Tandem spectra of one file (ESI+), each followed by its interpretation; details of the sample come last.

{"id": "S1", "charge": "1+", "precursor": 546.3576, "MZ": [60.0811, 86.0966, 87.0999, 104.1072, 105.1107, 125.0000, 184.0737, 185.0772, 488.2863, 529.3485], "relInt": [113, 390, 105, 726, 159, 267, 999, 229, 52, 78], "assignment": ["C3H10N+", "C5H12N+", "", "C5H14NO+", "", "C2H6O4P+", "C5H15NO4P+", "", "", ""]}
Result: [M+H]+ of LPC 20:3, C28H52NO7P (rule-based lipid annotation). Elutes at 2.9 min. Energy setting: 40.

{"id": "S2", "charge": "1+", "precursor": 168.1235, "MZ": [89.0600, 95.0604, 97.0763, 111.0539, 123.0114, 123.0559, 125.0712, 133.0861, 150.0553, 151.0969], "relInt": [999, 58, 105, 191, 77, 279, 177, 84, 205, 579], "assignment": ["C4H9O2+", "", "", "", "", "", "", "C6H13O3+", "", "C6H15O4+"]}
Result: C6H18NO4+; most likely C6H14O4 as [M+NH4]+. No structure assigned. Class: Organooxygen compounds. Elutes at 2.9 min. Energy setting: 40.
Candidates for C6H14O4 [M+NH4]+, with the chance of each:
- Triethylene glycol, OCCOCCOCCO: 0.55
- something else: 0.45

{"id": "S3", "charge": "1+", "precursor": 297.1450, "MZ": [73.0470, 84.0810, 126.0553, 192.1023, 194.1182, 210.1131, 255.1342, 266.9997, 283.0312, 297.1450], "relInt": [64, 101, 166, 479, 87, 121, 94, 124, 128, 999], "assignment": ["", "C5H10N+", "C6H8NO2+", "C11H14NO2+", "C11H16NO2+", "C11H16NO3+", "C12H19N2O4+", "", "", "C14H21N2O5+ (precursor)"]}
Result: C14H21N2O5+; most likely C14H20N2O5 as [M+H]+. No structure assigned. Class: Carboxylic acids and derivatives. Elutes at 2.9 min. Energy setting: 40.
Candidates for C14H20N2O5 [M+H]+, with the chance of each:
- CC(=O)NC(CCCCn1cc(O)c(=O)cc1C)C(=O)O (in silico): 0.07
- CC(=O)NC(CCCCn1ccc(=O)c(O)c1C)C(=O)O (in silico): 0.05
- CC(=O)NC(CCCCNCC(=O)c1ccco1)C(=O)O (in silico): 0.04
- something else: 0.84

{"id": "S4", "charge": "1+", "precursor": 157.1340, "MZ": [70.0654, 74.9278, 96.0812, 98.0603, 113.1076, 114.0915, 115.9544, 115.9642, 133.9651, 157.1326], "relInt": [243, 250, 231, 133, 999, 144, 330, 85, 238, 96], "assignment": ["C4H8N+", "", "C6H10N+", "C5H8NO+", "C6H13N2+", "C6H12NO+", "", "", "", "C8H17N2O+ (precursor)"]}
Result: Composition C8H17N2O+; not identified further. Elutes at 2.9 min. Energy setting: 40.

{"id": "S5", "charge": "1+", "precursor": 206.0816, "MZ": [118.0655, 130.0655, 131.0734, 132.0812, 144.0812, 146.0605, 160.0761, 170.0605, 188.0711, 206.0814], "relInt": [999, 729, 123, 257, 165, 517, 801, 460, 843, 819], "assignment": ["C8H8N+", "C9H8N+ indolylmethyl (quinolinium)", "C9H9N+•", "C9H10N+", "C10H10N+", "C9H8NO+", "C10H10NO+", "C11H8NO+", "C11H10NO2+", "C11H12NO3+ (precursor)"]}
Result: Indolelactic acid, C11H11NO3, [M+H]+, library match (level 2). SMILES O=C(O)C(O)Cc1c[nH]c2ccccc12. Belongs to Indoles and derivatives. Elutes at 2.9 min. Energy setting: 40.

{"id": "S6", "charge": "1+", "precursor": 217.1189, "MZ": [70.0654, 83.0493, 84.0811, 101.0600, 111.0443, 112.0760, 155.0707, 157.0975, 173.0813, 175.1082], "relInt": [358, 124, 80, 71, 262, 999, 334, 84, 281, 118], "assignment": ["C4H8N+", "", "C5H10N+", "", "C6H7O2+", "C6H10NO+", "C8H11O3+", "C7H13N2O2+", "C8H13O4+", "C7H15N2O3+"]}
Result: [M+H]+ of C9H16N2O4. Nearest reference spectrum 2,5-Bis(acetylamino)pentanoic acid, CC(=O)NCCCC(NC(C)=O)C(=O)O; the fit is partial, so an isomer is as likely. Belongs to Organic acids and derivatives / Carboxylic acids and derivatives. Elutes at 3.0 min. Energy setting: 40.

{"id": "S7", "charge": "1+", "precursor": 250.0941, "MZ": [136.0622, 227.0414, 229.0022, 250.0938], "relInt": [999, 20, 34, 251], "assignment": ["C5H6N5+", "", "", "C10H12N5O3+ (precursor)"]}
Result: Best formula C10H11N5O3 as [M+H]+; not identified further. Elutes at 3.0 min. Energy setting: 40.

{"id": "S8", "charge": "1+", "precursor": 419.3163, "MZ": [57.0703, 65.0389, 71.0858, 84.0812, 85.1015, 149.0237, 304.2119], "relInt": [354, 80, 901, 91, 399, 999, 129], "assignment": ["C4H9+", "C5H5+", "C5H11+", "", "C6H13+", "C8H5O3+", ""]}
Result: Composition C26H43O4+; not identified further. Class: Benzene and substituted derivatives. Elutes at 3.0 min. Energy setting: 40.

{"id": "S9", "charge": "1+", "precursor": 146.0605, "MZ": [111.1060, 118.0653, 123.1577, 128.0497, 146.0605], "relInt": [17, 46, 19, 184, 999], "assignment": ["", "C8H8N+", "", "C9H6N+", "C9H8NO+ (precursor)"]}
Result: Composition C9H8NO+; not identified further. Elutes at 3.0 min. Energy setting: 40.

{"id": "S10", "charge": "1+", "precursor": 141.1139, "MZ": [68.0497, 70.0654, 71.0606, 85.0763, 96.0810, 98.0716, 98.0971, 112.0872, 123.0563, 141.1140], "relInt": [111, 151, 125, 585, 358, 191, 121, 999, 88, 888], "assignment": ["C4H6N+", "C4H8N+", "C3H7N2+", "C4H9N2+", "", "C4H8N3+", "", "C5H10N3+", "", "C6H13N4+ (precursor)"]}
Result: C6H13N4+; most likely C6H12N4 as [M+H]+. No structure assigned. Class: Diazinanes. Elutes at 3.1 min. Energy setting: 40.
Candidates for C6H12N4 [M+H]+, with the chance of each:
- Methenamine, C1N2CN3CN1CN(C2)C3: 0.30
- 1,3,5,7-tetrazatricyclo[5.1.1.13,5]decane, C1N2CN1CN1CN(C1)C2: 0.07
- 1,2,3,4,5,6,7,8-octahydropyrazino[2,3-b]pyrazine, C1CNC2=C(N1)NCCN2: 0.06
- something else: 0.57

{"id": "S11", "charge": "1+", "precursor": 380.2567, "MZ": [55.0548, 67.0547, 79.0543, 81.0702, 82.0654, 93.0703, 95.0855, 96.0812, 262.2554, 264.2693], "relInt": [23, 34, 57, 37, 210, 50, 26, 42, 36, 999], "assignment": ["", "", "C6H7+", "C6H9+", "C5H8N+", "C7H9+", "C7H11+", "C6H10N+", "", ""]}
Result: [M+H]+ of SPBP 18:1;O2, C18H38NO5P; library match, given at the level the spectrum supports. (sphingoid base phosphate). Elutes at 3.1 min. Energy setting: 40.

{"id": "S12", "charge": "1+", "precursor": 142.0867, "MZ": [68.0497, 96.0810, 106.8593, 113.0905, 114.0551, 142.0867], "relInt": [328, 648, 21, 30, 32, 999], "assignment": ["C4H6N+", "C6H10N+", "", "", "C5H8NO2+", "C7H12NO2+ (precursor)"]}
Result: Composition C7H12NO2+; not identified further. Class: Carboxylic acids and derivatives. Elutes at 3.2 min. Energy setting: 40.

{"id": "S13", "charge": "1+", "precursor": 184.0972, "MZ": [86.0967, 95.0495, 96.0811, 102.0916, 113.1076, 124.0761, 125.0002, 142.0868, 166.0863, 184.0975], "relInt": [793, 263, 129, 237, 124, 999, 737, 127, 144, 961], "assignment": ["C5H12N+", "C6H7O+", "C6H10N+", "C5H12NO+", "", "C7H10NO+", "", "C7H12NO2+", "C9H12NO2+", "C9H14NO3+ (precursor)"]}
Result: Composition C9H14NO3+; not identified further. Elutes at 3.2 min. Energy setting: 40.

{"id": "S14", "charge": "1+", "precursor": 247.1083, "MZ": [85.0287, 86.0320, 130.0656, 132.0815, 146.0604, 159.0921, 170.0603, 188.0713, 188.0996, 201.1026], "relInt": [999, 450, 217, 116, 197, 445, 96, 437, 127, 322], "assignment": ["C4H5O2+", "", "C9H8N+", "C9H10N+", "C9H8NO+", "C10H11N2+", "C11H8NO+", "C11H10NO2+", "", "C12H13N2O+"]}
Result: C13H15N2O3+; most likely C13H14N2O3 as [M+H]+. No structure assigned. Elutes at 3.2 min. Energy setting: 40.
Candidates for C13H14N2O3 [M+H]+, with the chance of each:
- N-Acetyltryptophan, CC(=O)NC(Cc1c[nH]c2ccccc12)C(=O)O: 0.19
- something else: 0.81

{"id": "S15", "charge": "1+", "precursor": 168.1235, "MZ": [89.0600, 98.0604, 107.0702, 111.0539, 123.0114, 123.0558, 126.0223, 133.0863, 150.0555, 151.0969], "relInt": [999, 49, 59, 95, 95, 66, 465, 84, 125, 496], "assignment": ["C4H9O2+", "", "C4H11O3+", "", "", "", "", "C6H13O3+", "", "C6H15O4+"]}
Result: C6H18NO4+; most likely C6H14O4 as [M+NH4]+. No structure assigned. Class: Organooxygen compounds. Elutes at 3.3 min. Energy setting: 40.
Candidates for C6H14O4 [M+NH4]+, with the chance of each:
- Triethylene glycol, OCCOCCOCCO: 0.57
- something else: 0.43

{"id": "S16", "charge": "1+", "precursor": 220.1185, "MZ": [72.0445, 85.0651, 90.0552, 98.0239, 103.0759, 116.0346, 124.0758, 184.0974, 202.1080, 220.1183], "relInt": [118, 99, 999, 189, 84, 116, 155, 238, 356, 679], "assignment": ["C3H6NO+", "C5H9O+", "C3H8NO2+", "C4H4NO2+", "C5H11O2+", "C4H6NO3+", "C7H10NO+", "C9H14NO3+", "C9H16NO4+", "C9H18NO5+ (precursor)"]}
Result: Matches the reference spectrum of pantothenic acid. Formula C9H17NO5, ion [M+H]+, structure CC(C)(CO)C(O)C(=O)NCCC(=O)O. Compound class: Organooxygen compounds. Elutes at 3.3 min. Energy setting: 40.

{"id": "S17", "charge": "1+", "precursor": 157.1340, "MZ": [70.0654, 72.0810, 74.9277, 96.0810, 113.1076, 114.0916, 115.9546, 115.9645, 133.9651, 157.1332], "relInt": [254, 62, 194, 221, 999, 111, 248, 133, 167, 84], "assignment": ["C4H8N+", "C4H10N+", "", "C6H10N+", "C6H13N2+", "C6H12NO+", "", "", "", "C8H17N2O+ (precursor)"]}
Result: Composition C8H17N2O+; not identified further. Elutes at 3.3 min. Energy setting: 40.

{"id": "S18", "charge": "1+", "precursor": 99.0444, "MZ": [69.0337, 82.0290, 99.0442], "relInt": [658, 457, 999], "assignment": ["C4H5O+", "", "C5H7O2+ (precursor)"]}
Result: Composition C5H7O2+; not identified further. Another ion of the same compound would help confirm this. Elutes at 3.3 min. Energy setting: 40.

{"id": "S19", "charge": "1+", "precursor": 231.0730, "MZ": [69.0702, 84.0810, 86.0239, 88.0759, 113.0347, 126.0916, 141.0660, 156.0408, 188.0676, 213.1248], "relInt": [54, 291, 93, 116, 217, 381, 64, 999, 162, 74], "assignment": ["C5H9+", "C5H10N+", "C3H4NO2+", "C4H10NO+", "C4H5N2O2+", "", "C6H9N2O2+", "C5H6N3O3+", "C6H10N3O4+", ""]}
Result: C7H11N4O5+; most likely C7H10N4O5 as [M+H]+. No structure assigned. Elutes at 3.4 min. Energy setting: 40.

{"id": "S20", "charge": "1+", "precursor": 154.0616, "MZ": [92.0497, 93.0532, 95.0243, 95.0607, 108.0450, 112.0509, 112.0873, 122.0967, 136.0398, 137.0441], "relInt": [92, 22, 22, 80, 22, 999, 28, 26, 206, 105], "assignment": ["", "", "", "C5H7N2+", "", "C4H6N3O+", "", "", "", ""]}
Result: C6H8N3O2+; most likely C6H7N3O2 as [M+H]+. No structure assigned. Elutes at 3.5 min. Energy setting: 40.
Candidates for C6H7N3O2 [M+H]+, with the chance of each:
- N-(2-oxo-1H-pyrimidin-6-yl)acetamide, CC(=O)Nc1ccnc(=O)[nH]1: 0.48
- something else: 0.52

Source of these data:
Instrument: Thermo Q Exactive HF-X Orbitrap
Method: positive ion data-dependent MS/MS
Run type: pooled QC
This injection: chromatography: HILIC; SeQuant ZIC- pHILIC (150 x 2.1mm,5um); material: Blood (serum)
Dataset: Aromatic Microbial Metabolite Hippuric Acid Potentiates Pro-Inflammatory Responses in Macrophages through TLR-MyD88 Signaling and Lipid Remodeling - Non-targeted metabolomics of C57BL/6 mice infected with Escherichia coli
